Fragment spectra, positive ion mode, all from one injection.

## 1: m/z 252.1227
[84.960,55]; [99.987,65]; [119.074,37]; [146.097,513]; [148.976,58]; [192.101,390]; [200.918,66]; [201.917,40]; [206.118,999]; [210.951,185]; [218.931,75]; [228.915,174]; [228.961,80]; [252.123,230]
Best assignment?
Likely formula C13H17NO4 ([M+H]+, ion C13H18NO4+). Likely class: Carboxylic acids and derivatives. (p = 0.99). tR 1.4 min.
Peaks:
  252.123 C13H18NO4+ precursor
  206.118 C12H16NO2+ loss of CH2O2
  192.101 C11H14NO2+ loss of C2H4O2
  146.097 C10H12N+

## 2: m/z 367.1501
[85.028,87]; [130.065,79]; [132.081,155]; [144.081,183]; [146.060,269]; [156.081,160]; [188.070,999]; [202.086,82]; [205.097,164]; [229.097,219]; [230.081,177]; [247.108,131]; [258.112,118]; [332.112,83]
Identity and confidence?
Formula C17H22N2O7, ion [M+H]+. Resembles 1-beta-D-Glucopyranosyl-L-tryptophan (C1(O)C(O)C(CO)OC(n2cc(CC(N)C(=O)O)c3ccccc32)C1O) but not peak for peak; possibly an isomer. (Nucleosides, nucleotides, and analogues > Nucleoside and nucleotide analogues). tR 1.1 min.
Peaks:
  332.112 C17H18NO6+ loss of H2O + NH3
  258.112 C15H16NO3+
  230.081 C13H12NO3+
  229.097 C13H13N2O2+
  202.086 C12H12NO2+
  188.070 C11H10NO2+
  156.081 C11H10N+
  146.060 C9H8NO+
  144.081 C10H10N+
  132.081 C9H10N+
  130.065 C9H8N+
  85.028 C4H5O2+

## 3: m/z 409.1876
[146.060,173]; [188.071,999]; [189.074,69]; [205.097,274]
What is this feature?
Ion formula C22H25N4O4+; adduct and structure open. Likely class: Indoles and derivatives. (p = 0.99). tR 0.9 min.
Possible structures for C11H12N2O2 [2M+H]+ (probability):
  30% Tryptophan, NC(Cc1c[nH]c2ccccc12)C(=O)O
  70% not listed
Peaks:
  205.097 C11H13N2O2+
  188.071 C11H10NO2+
  146.060 C9H8NO+

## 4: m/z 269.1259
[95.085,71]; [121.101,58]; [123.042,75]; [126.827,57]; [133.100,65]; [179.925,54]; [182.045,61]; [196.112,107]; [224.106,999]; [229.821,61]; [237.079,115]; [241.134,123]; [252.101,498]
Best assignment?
No annotation. tR 2.6 min.

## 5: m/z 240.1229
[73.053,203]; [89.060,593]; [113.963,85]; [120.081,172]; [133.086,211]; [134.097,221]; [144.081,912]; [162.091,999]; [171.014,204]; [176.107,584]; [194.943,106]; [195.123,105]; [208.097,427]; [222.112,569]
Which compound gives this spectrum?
Likely formula C12H17NO4 ([M+H]+, ion C12H18NO4+). Likely class: Carboxylic acids and derivatives. (p = 0.96). tR 0.7 min.
Possible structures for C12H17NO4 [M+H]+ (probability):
  16% COC(O)CNC(Cc1ccccc1)C(=O)O (in silico)
  84% not listed
Peaks:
  222.112 C12H16NO3+ loss of H2O
  208.097 C11H14NO3+ loss of CH4O
  176.107 C11H14NO+ loss of CH2O2 + H2O
  162.091 C10H12NO+ loss of C2H6O3
  144.081 C10H10N+ loss of C2H8O4
  134.097 C9H12N+
  133.086 C6H13O3+
  120.081 C8H10N+
  89.060 C4H9O2+

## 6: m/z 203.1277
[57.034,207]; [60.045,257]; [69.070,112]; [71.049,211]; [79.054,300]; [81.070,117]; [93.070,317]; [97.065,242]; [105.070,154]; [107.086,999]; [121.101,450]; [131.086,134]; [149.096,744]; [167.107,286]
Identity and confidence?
Likely formula C10H18O4 ([M+H]+, ion C10H19O4+). (p = 0.90). tR 2.6 min.
Peaks:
  167.107 C10H15O2+ loss of 2 H2O
  149.096 C10H13O+ loss of 3 H2O
  131.086 C10H11+ loss of H8O4
  121.101 C9H13+ loss of CH6O4
  107.086 C8H11+ loss of C2H8O4
  105.070 C8H9+ loss of C2H10O4
  97.065 C6H9O+
  93.070 C7H9+
  81.070 C6H9+
  79.054 C6H7+
  71.049 C4H7O+
  69.070 C5H9+
  57.034 C3H5O+

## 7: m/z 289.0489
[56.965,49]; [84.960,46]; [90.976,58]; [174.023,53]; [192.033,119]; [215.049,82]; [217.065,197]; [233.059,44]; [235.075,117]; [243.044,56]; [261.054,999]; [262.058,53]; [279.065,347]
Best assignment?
Unassigned. tR 0.9 min.

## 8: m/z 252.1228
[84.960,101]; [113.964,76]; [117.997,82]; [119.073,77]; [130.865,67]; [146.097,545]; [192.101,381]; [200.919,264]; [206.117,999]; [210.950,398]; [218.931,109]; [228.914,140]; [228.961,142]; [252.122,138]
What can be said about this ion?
Likely formula C13H17NO4 ([M+H]+, ion C13H18NO4+). Likely class: Carboxylic acids and derivatives. (p = 0.99). tR 1.9 min.
Peaks:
  252.122 C13H18NO4+ precursor
  206.117 C12H16NO2+ loss of CH2O2
  192.101 C11H14NO2+ loss of C2H4O2
  146.097 C10H12N+

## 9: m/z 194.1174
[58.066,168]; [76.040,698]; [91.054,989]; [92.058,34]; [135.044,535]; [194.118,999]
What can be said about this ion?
Ion formula C11H16NO2+; adduct and structure open. (p = 1.00). tR 2.1 min.
Peaks:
  194.118 C11H16NO2+ precursor
  135.044 C8H7O2+ loss of C3H9N
  91.054 C7H7+
  76.040 C2H6NO2+
  58.066 C3H8N+

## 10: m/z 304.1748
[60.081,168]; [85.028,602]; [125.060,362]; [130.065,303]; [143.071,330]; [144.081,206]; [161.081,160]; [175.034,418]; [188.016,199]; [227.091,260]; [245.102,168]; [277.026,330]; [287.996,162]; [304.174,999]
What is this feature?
Level 3: CAR 7:1;O2 | C14H25NO6 | [M+H]+. tR 1.0 min.
Peaks:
  304.174 C14H26NO6+ precursor
  245.102 C11H17O6+ loss of C3H9N
  227.091 C11H15O5+ loss of C3H11NO
  161.081 C7H13O4+
  144.081 C10H10N+
  143.071 C7H11O3+
  130.065 C9H8N+
  125.060 C7H9O2+
  85.028 C4H5O2+
  60.081 C3H10N+

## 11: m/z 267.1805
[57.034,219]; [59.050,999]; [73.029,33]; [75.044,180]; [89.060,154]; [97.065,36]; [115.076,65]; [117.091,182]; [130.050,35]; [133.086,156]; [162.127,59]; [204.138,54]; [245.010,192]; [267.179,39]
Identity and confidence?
Likely formula C12H26O6 ([M+H]+, ion C12H27O6+). (p = 0.97). tR 2.4 min.
Possible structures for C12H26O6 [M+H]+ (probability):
  16% 3-[2-[2-(2-hydroxypropoxy)propoxy]propoxy]propane-1,2-diol, CC(O)COC(C)COC(C)COCC(O)CO
  12% CC(CO)OCC(C)OCC(C)OCC(O)CO
  7% OCCCOCCCOCCCOCC(O)CO (in silico)
  3% CC(O)COC(CO)COC(C)COC(C)CO (in silico)
  62% not listed
Peaks:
  267.179 C12H27O6+ precursor
  133.086 C6H13O3+
  117.091 C6H13O2+
  115.076 C6H11O2+
  89.060 C4H9O2+
  75.044 C3H7O2+
  59.050 C3H7O+
  57.034 C3H5O+

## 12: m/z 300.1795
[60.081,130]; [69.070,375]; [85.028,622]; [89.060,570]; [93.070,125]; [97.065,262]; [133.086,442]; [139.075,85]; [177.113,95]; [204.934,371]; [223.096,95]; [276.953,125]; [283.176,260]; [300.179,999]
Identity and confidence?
acylcarnitine; CAR 8:2;O; C15H25NO5; [M+H]+. tR 2.2 min.
Peaks:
  300.179 C15H26NO5+ precursor
  223.096 C12H15O4+ loss of C3H11NO
  177.113 C8H17O4+
  139.075 C8H11O2+
  133.086 C6H13O3+
  97.065 C6H9O+
  93.070 C7H9+
  89.060 C4H9O2+
  85.028 C4H5O2+
  69.070 C5H9+
  60.081 C3H10N+

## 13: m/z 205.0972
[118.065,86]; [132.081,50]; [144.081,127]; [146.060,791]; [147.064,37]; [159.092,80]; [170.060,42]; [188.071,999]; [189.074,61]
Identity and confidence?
Neutral formula C11H12N2O2 ([M+H]+); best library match Tryptophan, SMILES c1cccc2c(CC(N)C(=O)O)c[nH]c12. Ambiguous: O=C(O)CNCc1c[nH]c2ccccc12 fits too. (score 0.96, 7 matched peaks). tR 0.8 min.
Peaks:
  188.071 C11H10NO2+ loss of NH3
  170.060 C11H8NO+ loss of H2O + NH3
  159.092 C10H11N2+ loss of CH2O2
  146.060 C9H8NO+ loss of C2H5NO
  144.081 C10H10N+ loss of CH3NO2
  132.081 C9H10N+ loss of C2H3NO2
  118.065 C8H8N+ loss of C3H5NO2

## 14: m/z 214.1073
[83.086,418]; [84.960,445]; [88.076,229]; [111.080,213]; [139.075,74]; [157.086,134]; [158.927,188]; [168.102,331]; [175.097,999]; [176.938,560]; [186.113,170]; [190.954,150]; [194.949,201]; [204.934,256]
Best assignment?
Best structure, with high confidence: Suberyl glycine, O=C(O)CCCCCCC(=O)NCC(=O)O (C10H17NO5, [M+H-H2O]+). Likely class: Carboxylic acids and derivatives. (p = 0.91). tR 2.0 min.
Possible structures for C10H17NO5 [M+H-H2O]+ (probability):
  91% Suberyl glycine, O=C(O)CCCCCCC(=O)NCC(=O)O
  9% not listed
Peaks:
  186.113 C9H16NO3+ loss of CO
  175.097 C8H15O4+ loss of C2HN
  168.102 C9H14NO2+ loss of CH2O2
  157.086 C8H13O3+ loss of C2H3NO
  139.075 C8H11O2+ loss of C2H5NO2
  111.080 C7H11O+
  88.076 C4H10NO+
  83.086 C6H11+

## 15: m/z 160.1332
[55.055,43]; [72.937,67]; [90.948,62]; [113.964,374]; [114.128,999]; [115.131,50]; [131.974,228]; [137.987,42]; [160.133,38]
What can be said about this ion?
Ion formula C8H18NO2+; adduct and structure open. (p = 1.00). tR 2.1 min.
Peaks:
  160.133 C8H18NO2+ precursor
  114.128 C7H16N+ loss of CH2O2
  55.055 C4H7+

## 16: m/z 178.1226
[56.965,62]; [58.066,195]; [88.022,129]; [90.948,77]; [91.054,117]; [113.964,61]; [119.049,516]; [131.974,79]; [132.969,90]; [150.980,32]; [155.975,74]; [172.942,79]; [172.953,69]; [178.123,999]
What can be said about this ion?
Likely formula C11H15NO ([M+H]+, ion C11H16NO+). (p = 0.96). tR 1.7 min.
Peaks:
  178.123 C11H16NO+ precursor
  119.049 C8H7O+ loss of C3H9N
  91.054 C7H7+ loss of C4H9NO
  58.066 C3H8N+

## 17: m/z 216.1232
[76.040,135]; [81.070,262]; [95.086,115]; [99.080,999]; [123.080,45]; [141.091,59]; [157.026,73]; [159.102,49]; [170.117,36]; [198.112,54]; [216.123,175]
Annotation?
Likely formula C10H17NO4 ([M+H]+, ion C10H18NO4+). (p = 0.96). tR 2.5 min.
Possible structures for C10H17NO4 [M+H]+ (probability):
  15% CC1CCCC(CC(=O)NCC(=O)O)O1 (in silico)
  85% not listed
Peaks:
  216.123 C10H18NO4+ precursor
  198.112 C10H16NO3+ loss of H2O
  159.102 C8H15O3+ loss of C2H3NO
  141.091 C8H13O2+ loss of C2H5NO2
  123.080 C8H11O+ loss of C2H7NO3
  99.080 C6H11O+
  95.086 C7H11+
  81.070 C6H9+
  76.040 C2H6NO2+

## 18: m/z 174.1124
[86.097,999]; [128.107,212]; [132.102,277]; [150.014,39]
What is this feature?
Likely formula C8H15NO3 ([M+H]+, ion C8H16NO3+). Likely class: Carboxylic acids and derivatives. (p = 1.00). tR 2.4 min.
Possible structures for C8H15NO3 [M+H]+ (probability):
  19% N-acetyl-l-leucine, CC(=O)NC(CC(C)C)C(=O)O
  12% N-Acetyl-allo-isoleucine, CCC(C)C(NC(C)=O)C(=O)O
  10% N-acetyl-d-norleucine, CCCCC(NC(C)=O)C(=O)O
  59% not listed
Peaks:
  132.102 C6H14NO2+ loss of C2H2O
  128.107 C7H14NO+ loss of CH2O2
  86.097 C5H12N+ loss of C3H4O3

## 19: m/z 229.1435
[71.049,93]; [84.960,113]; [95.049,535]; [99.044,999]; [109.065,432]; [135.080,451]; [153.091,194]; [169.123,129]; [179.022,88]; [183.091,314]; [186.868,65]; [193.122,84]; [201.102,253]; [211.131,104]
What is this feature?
Likely formula C12H20O4 ([M+H]+, ion C12H21O4+). (p = 0.91). tR 2.2 min.
Peaks:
  193.122 C12H17O2+ loss of 2 H2O
  169.123 C10H17O2+ loss of C2H4O2
  153.091 C9H13O2+ loss of C3H8O2
  135.080 C9H11O+ loss of C3H10O3
  109.065 C7H9O+
  99.044 C5H7O2+
  95.049 C6H7O+
  71.049 C4H7O+

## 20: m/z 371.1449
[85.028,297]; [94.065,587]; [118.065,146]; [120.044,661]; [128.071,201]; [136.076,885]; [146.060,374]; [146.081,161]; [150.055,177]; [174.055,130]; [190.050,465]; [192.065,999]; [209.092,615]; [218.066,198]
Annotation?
Likely formula C16H22N2O8 ([M+H]+, ion C16H23N2O8+). Likely class: Organooxygen compounds. (p = 0.99). tR 0.6 min.
Possible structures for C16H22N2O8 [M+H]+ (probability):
  19% NC(CC(=O)c1ccccc1NC1OC(CO)C(O)C(O)C1O)C(=O)O
  9% Nc1ccccc1C(=O)CC(NC1OC(CO)C(O)C(O)C1O)C(=O)O (in silico)
  3% Nc1ccccc1C(=O)CC(NCC(=O)C(O)C(O)C(O)CO)C(=O)O (in silico)
  69% not listed
Peaks:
  218.066 C8H12NO6+
  209.092 C10H13N2O3+
  192.065 C10H10NO3+
  190.050 C10H8NO3+
  174.055 C10H8NO2+
  150.055 C8H8NO2+
  146.081 C6H12NO3+
  146.060 C9H8NO+
  136.076 C8H10NO+
  128.071 C6H10NO2+
  120.044 C7H6NO+
  118.065 C8H8N+
  94.065 C6H8N+
  85.028 C4H5O2+

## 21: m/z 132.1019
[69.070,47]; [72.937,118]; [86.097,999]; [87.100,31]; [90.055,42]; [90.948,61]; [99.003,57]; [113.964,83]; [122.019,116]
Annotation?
Likely formula C6H13NO2 ([M+H]+, ion C6H14NO2+). Likely class: Carboxylic acids and derivatives. (p = 0.98). tR 0.8 min.
Possible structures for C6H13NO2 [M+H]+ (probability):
  29% Leucine, CC(C)CC(N)C(=O)O
  12% Isoleucine, CCC(C)C(N)C(=O)O
  5% Norleucine, CCCCC(N)C(=O)O
  54% not listed
Peaks:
  90.055 C3H8NO2+ loss of C3H6
  86.097 C5H12N+ loss of CH2O2
  69.070 C5H9+ loss of CH5NO2

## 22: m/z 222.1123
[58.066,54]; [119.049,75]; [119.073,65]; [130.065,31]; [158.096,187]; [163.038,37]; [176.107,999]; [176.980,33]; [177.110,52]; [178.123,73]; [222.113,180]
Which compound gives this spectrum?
Ion formula C12H16NO3+; adduct and structure open. (p = 1.00). tR 0.7 min.
Peaks:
  222.113 C12H16NO3+ precursor
  178.123 C11H16NO+ loss of CO2
  176.107 C11H14NO+ loss of CH2O2
  158.096 C11H12N+ loss of CH2O2 + H2O
  119.049 C8H7O+
  58.066 C3H8N+

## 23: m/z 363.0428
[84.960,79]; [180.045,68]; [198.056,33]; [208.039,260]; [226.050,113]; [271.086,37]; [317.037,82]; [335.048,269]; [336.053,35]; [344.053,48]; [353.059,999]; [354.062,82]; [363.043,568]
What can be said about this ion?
Not annotated. tR 2.3 min.

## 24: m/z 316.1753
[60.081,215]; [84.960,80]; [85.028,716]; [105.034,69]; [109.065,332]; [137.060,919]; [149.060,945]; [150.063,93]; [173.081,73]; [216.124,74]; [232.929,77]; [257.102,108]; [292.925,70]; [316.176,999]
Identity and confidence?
Fragments are those of a acylcarnitine. Mass fits CAR 8:2;O2, C15H25NO6, as [M+H]+. tR 1.9 min.
Peaks:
  316.176 C15H26NO6+ precursor
  257.102 C12H17O6+ loss of C3H9N
  216.124 C10H18NO4+
  173.081 C8H13O4+
  149.060 C9H9O2+
  137.060 C8H9O2+
  109.065 C7H9O+
  105.034 C7H5O+
  85.028 C4H5O2+
  60.081 C3H10N+

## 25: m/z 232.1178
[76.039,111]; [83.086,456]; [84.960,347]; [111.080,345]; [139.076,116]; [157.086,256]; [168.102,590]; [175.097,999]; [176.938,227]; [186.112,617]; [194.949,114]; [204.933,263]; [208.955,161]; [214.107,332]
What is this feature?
Tentative: Suberyl glycine (C10H17NO5, [M+H]+), O=C(O)CCCCCCC(O)=NCC(=O)O, or a close isomer. (Organic acids and derivatives / Carboxylic acids and derivatives). tR 2.0 min.
Peaks:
  214.107 C10H16NO4+ loss of H2O
  186.112 C9H16NO3+ loss of CH2O2
  175.097 C8H15O4+ loss of C2H3NO
  168.102 C9H14NO2+ loss of CH2O2 + H2O
  157.086 C8H13O3+ loss of C2H5NO2
  139.076 C8H11O2+ loss of C2H7NO3
  111.080 C7H11O+
  83.086 C6H11+
  76.039 C2H6NO2+

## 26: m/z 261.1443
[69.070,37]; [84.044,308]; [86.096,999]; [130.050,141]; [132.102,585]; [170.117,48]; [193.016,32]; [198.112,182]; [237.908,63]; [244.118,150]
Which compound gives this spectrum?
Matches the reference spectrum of gamma-Glutamylleucine. Formula C11H20N2O5, ion [M+H]+, structure C(CC(C)C)(NC(=O)CCC(N)C(=O)O)C(=O)O. No standard was run, so an isomer is possible. Class: Organic acids and derivatives / Carboxylic acids and derivatives. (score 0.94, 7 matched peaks). tR 0.9 min.
Peaks:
  244.118 C11H18NO5+ loss of NH3
  198.112 C10H16NO3+ loss of CH5NO2
  170.117 C9H16NO2+ loss of C2H5NO3
  132.102 C6H14NO2+
  130.050 C5H8NO3+
  86.096 C5H12N+
  84.044 C4H6NO+

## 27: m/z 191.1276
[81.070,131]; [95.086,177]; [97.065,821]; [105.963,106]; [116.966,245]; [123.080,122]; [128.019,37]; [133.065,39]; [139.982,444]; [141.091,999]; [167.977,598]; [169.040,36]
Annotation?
Likely formula C9H18O4 ([M+H]+, ion C9H19O4+). (p = 0.95). tR 2.2 min.
Peaks:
  141.091 C8H13O2+ loss of CH6O2
  123.080 C8H11O+ loss of CH8O3
  97.065 C6H9O+ loss of C3H10O3
  95.086 C7H11+ loss of C2H8O4
  81.070 C6H9+

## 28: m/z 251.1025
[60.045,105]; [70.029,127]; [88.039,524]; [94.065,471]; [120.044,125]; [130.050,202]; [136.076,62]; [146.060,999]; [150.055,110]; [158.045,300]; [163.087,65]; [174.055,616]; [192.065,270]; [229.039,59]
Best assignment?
Level 2: C12H14N2O4 | [M+H]+ | CC(=O)NC(CC(=O)c1ccccc1N)C(=O)O. tR 2.5 min.
Peaks:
  192.065 C10H10NO3+ loss of C2H5NO
  174.055 C10H8NO2+ loss of C2H7NO2
  163.087 C9H11N2O+ loss of C3H4O3
  158.045 C6H8NO4+ loss of C6H7N
  150.055 C8H8NO2+
  146.060 C9H8NO+
  136.076 C8H10NO+
  130.050 C5H8NO3+
  120.044 C7H6NO+
  94.065 C6H8N+
  88.039 C3H6NO2+
  70.029 C3H4NO+
  60.045 C2H6NO+

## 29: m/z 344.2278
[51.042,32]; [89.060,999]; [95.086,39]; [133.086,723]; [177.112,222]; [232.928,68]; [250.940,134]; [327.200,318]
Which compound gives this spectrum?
Best structure, with high confidence: heptaethylene glycol, OCCOCCOCCOCCOCCOCCOCCO (C14H30O8, [M+NH4]+). Likely class: Organooxygen compounds. (p = 0.94). tR 2.2 min.
Possible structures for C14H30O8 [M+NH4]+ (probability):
  94% heptaethylene glycol, OCCOCCOCCOCCOCCOCCOCCO
  6% not listed
Peaks:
  327.200 C14H31O8+ loss of NH3
  177.112 C8H17O4+
  133.086 C6H13O3+
  89.060 C4H9O2+

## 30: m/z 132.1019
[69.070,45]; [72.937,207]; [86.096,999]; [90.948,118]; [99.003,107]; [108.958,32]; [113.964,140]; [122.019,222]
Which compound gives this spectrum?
Likely formula C6H13NO2 ([M+H]+, ion C6H14NO2+). Likely class: Carboxylic acids and derivatives. (p = 0.98). tR 1.3 min.
Possible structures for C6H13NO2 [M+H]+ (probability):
  29% Leucine, CC(C)CC(N)C(=O)O
  12% Isoleucine, CCC(C)C(N)C(=O)O
  5% Norleucine, CCCCC(N)C(=O)O
  54% not listed
Peaks:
  86.096 C5H12N+ loss of CH2O2
  69.070 C5H9+ loss of CH5NO2

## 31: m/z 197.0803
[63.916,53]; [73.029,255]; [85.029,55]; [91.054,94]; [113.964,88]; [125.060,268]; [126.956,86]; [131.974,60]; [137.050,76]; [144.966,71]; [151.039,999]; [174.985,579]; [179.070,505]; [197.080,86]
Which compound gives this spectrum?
Likely formula C10H12O4 ([M+H]+, ion C10H13O4+). Likely class: Organooxygen compounds. (p = 0.93). tR 2.1 min.
Possible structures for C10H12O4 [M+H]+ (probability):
  19% beta-Hydroxypropiovanillone, COc1cc(C(=O)CCO)ccc1O
  81% not listed
Peaks:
  197.080 C10H13O4+ precursor
  179.070 C10H11O3+ loss of H2O
  151.039 C8H7O3+ loss of C2H6O
  125.060 C7H9O2+ loss of C3H4O2
  91.054 C7H7+
  85.029 C4H5O2+
  73.029 C3H5O2+

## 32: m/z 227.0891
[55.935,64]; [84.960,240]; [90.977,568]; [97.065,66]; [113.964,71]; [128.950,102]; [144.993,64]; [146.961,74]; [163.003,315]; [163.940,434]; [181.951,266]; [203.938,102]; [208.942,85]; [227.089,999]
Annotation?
Unknown. tR 1.9 min.

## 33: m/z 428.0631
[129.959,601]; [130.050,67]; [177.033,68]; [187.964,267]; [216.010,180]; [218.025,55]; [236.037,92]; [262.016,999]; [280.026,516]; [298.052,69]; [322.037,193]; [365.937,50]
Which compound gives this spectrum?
Unknown. tR 0.8 min.
